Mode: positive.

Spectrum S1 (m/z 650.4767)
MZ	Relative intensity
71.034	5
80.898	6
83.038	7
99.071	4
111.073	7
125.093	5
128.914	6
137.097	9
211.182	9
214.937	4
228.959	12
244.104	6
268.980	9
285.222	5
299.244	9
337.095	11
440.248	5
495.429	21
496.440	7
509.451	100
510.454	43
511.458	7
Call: Level 3: PE 29:0 | C34H68NO8P | [M+H]+. Observed at 6.0 min.
Peaks: 285.222: C20H29O+; 137.097: C9H13O+

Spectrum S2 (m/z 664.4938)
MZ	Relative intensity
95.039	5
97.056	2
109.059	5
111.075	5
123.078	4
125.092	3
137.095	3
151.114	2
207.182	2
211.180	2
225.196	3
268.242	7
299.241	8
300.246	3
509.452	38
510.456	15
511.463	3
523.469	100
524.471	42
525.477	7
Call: phosphatidylethanolamine; PE 30:0; C35H70NO8P; [M+H]+. Observed at 6.3 min.
Peaks: 523.469: C33H63O4+ (loss of C2H8NO4P)

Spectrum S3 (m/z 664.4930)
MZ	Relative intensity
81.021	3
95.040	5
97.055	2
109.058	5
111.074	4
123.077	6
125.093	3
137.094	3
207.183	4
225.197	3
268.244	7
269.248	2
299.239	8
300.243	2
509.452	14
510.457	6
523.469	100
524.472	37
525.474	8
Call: [M+H]+ of PE 30:0, C35H70NO8P (rule-based lipid annotation). Observed at 6.3 min.
Peaks: 523.469: C33H63O4+ (loss of C2H8NO4P); 299.239: C21H31O+

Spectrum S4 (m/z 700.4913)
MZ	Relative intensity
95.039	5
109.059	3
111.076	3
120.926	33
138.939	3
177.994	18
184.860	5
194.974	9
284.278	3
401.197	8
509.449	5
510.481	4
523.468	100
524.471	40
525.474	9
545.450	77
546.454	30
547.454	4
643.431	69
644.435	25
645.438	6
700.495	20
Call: Ion C36H72NNaO8P+, likely [M+Na]+ of C36H72NO8P; structure open. Estimated probability 0.90. Observed at 6.6 min.
Ranked candidates for C36H72NO8P [M+Na]+: CCCCCCCCCCCCCCC(=O)OCC(COP(=O)(O)OCCNC)OC(=O)CCCCCCCCCCCCCC, p=0.30; CCCCCCCCCCCCCCCC(=O)OC(COC(=O)CCCCCCCCCCCCC)COP(=O)(O)OCCNC, p=0.06; CCCCCCCCCCCCCCCC(=O)OCC(COP(=O)(O)OCCNC)OC(=O)CCCCCCCCCCCCC, p=0.06; CCCCCCCCCCCCCCC(=O)OCC(COP(=O)(O)OCCCN)OC(=O)CCCCCCCCCCCCCC, p=0.03; not listed, p=0.55
Peaks: 700.495: C36H72NNaO8P+ (precursor); 643.431: C33H65NaO8P+ (loss of C3H7N)

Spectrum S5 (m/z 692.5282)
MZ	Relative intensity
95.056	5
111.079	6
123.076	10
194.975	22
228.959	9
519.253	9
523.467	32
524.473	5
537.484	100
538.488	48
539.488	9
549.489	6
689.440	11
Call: The ion is C37H75NO8P+. Likely class: Glycerophospholipids. Estimated probability 0.95. Observed at 5.9 min.
Peaks: 549.489: C35H65O4+ (loss of C2H10NO4P)

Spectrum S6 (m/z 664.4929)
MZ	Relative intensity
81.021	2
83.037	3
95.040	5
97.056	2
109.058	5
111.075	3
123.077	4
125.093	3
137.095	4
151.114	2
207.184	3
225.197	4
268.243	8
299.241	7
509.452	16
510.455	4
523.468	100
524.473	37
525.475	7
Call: Level 3: PE 30:0 | C35H70NO8P | [M+H]+. Observed at 6.4 min.
Peaks: 523.468: C33H63O4+ (loss of C2H8NO4P)

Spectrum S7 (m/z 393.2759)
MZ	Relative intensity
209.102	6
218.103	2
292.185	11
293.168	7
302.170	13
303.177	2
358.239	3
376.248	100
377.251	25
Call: Formula C20H38N2O4 ([M+Na]+), rings plus double bonds: 3. No structure assigned. Observed at 4.5 min.
Peaks: 376.248: C20H35NNaO4+ (loss of NH3)

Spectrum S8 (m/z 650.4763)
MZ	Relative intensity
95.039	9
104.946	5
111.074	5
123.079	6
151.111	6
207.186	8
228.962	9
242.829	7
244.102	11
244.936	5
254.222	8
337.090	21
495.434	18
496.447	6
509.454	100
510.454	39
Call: PE 29:0, C34H68NO8P, [M+H]+; phosphatidylethanolamine by its class-specific fragments. Observed at 6.0 min.
Peaks: 509.454: C32H61O4+ (loss of C2H8NO4P); 151.111: C10H15O+

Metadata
Organism: Xenorhabdus hominickii
Mass spectrometer: impact HD
Run details: medium: DSMZ medium 514; extract: water; setting: growth temperature 30 C; strain: DSM 17903
Title: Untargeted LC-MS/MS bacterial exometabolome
